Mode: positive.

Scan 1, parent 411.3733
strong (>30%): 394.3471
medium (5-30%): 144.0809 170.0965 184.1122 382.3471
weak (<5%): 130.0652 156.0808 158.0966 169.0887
C28H47N2+; most likely C28H46N2 as [M+H]+. No structure assigned. Confidence 0.94. Eluted at 12.2 min.
Possible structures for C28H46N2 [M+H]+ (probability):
- 45% 1-heptadecyl-2,3,4,9-tetrahydro-1H-pyrido[3,4-b]indole, CCCCCCCCCCCCCCCCCC1NCCc2c1[nH]c1ccccc21
- 3% CCCCCCCCCCCCCCCCC1(C)NCCc2c1[nH]c1ccccc21 (in silico)
- 52% not listed

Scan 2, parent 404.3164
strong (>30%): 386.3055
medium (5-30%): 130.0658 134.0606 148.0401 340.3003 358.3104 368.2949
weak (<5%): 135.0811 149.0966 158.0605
C25H42NO3+; most likely C25H41NO3 as [M+H]+. No structure assigned. Confidence 0.94. Eluted at 12.0 min.
Possible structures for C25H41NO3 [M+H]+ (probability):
- 28% 2-amino-3-octadecanoylbenzoic acid, CCCCCCCCCCCCCCCCCC(=O)c1cccc(C(=O)O)c1N
- 4% CCCCCCCCC=CCCCCCCCCNc1c(O)cccc1C(=O)O
- 68% not listed

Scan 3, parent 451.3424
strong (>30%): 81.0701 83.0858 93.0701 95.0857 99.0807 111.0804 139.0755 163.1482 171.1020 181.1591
Tentative composition C27H47O5+. Confidence 0.59. Eluted at 11.4 min.

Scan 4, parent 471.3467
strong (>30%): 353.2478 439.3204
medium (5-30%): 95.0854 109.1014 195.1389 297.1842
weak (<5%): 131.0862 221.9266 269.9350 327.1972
Composition C30H47O4+; not identified further. Confidence 1.00. Eluted at 11.8 min.

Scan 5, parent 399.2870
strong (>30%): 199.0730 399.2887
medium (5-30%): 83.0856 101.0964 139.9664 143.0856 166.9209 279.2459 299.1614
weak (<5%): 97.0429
Composition C24H40NaO3+; not identified further. Another ion of the same compound would help confirm this. Confidence 0.97. Eluted at 11.5 min.

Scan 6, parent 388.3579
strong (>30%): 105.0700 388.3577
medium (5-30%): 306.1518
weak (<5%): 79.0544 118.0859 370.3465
Tentative composition C26H46NO+. Confidence 0.79. Eluted at 11.9 min.

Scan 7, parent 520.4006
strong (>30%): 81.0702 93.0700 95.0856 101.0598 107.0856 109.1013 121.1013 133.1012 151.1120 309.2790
Composition C31H54NO5+; not identified further. Confidence 1.00. Eluted at 11.5 min.

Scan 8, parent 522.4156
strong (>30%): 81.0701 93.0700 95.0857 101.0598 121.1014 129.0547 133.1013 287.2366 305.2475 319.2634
Tentative composition C31H56NO5+. Confidence 0.84. Eluted at 11.9 min.

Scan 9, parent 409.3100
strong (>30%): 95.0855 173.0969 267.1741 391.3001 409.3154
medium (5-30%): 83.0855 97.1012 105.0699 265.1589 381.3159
Tentative composition C28H41O2+. Another ion of the same compound would help confirm this. Confidence 0.50. Eluted at 11.9 min.

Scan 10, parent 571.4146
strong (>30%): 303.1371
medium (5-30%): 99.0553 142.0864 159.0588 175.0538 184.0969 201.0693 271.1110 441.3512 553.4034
C31H59N2O5S+; most likely C31H58N2O5S as [M+H]+. No structure assigned. Confidence 0.93. Eluted at 12.6 min.

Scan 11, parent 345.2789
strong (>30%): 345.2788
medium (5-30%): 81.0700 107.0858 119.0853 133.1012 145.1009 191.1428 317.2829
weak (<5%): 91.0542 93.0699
Tentative composition C23H37O2+. Confidence 0.64. Eluted at 11.5 min.

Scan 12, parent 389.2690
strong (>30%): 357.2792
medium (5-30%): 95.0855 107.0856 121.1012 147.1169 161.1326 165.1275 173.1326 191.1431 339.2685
Level 3: related to the [M+H-H2O]+ ion of ChenoDeoxyCholic acid, CC(CCC(=O)O)C1CCC2C3C(O)CC4CC(O)CCC4(C)C3CCC12C, with +O -H2 (+13.9793 Da). That gives C24H37O4+. Treat the relationship as a lead only. Eluted at 11.4 min.

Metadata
Source given for the study: environmental samples
MS platform: Q Exactive
Preparation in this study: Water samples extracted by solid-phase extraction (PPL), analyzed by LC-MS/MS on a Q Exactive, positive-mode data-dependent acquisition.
Setting: coral reef, Moorea
Material: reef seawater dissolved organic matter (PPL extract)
Extract: solid-phase extraction (PPL)
Project: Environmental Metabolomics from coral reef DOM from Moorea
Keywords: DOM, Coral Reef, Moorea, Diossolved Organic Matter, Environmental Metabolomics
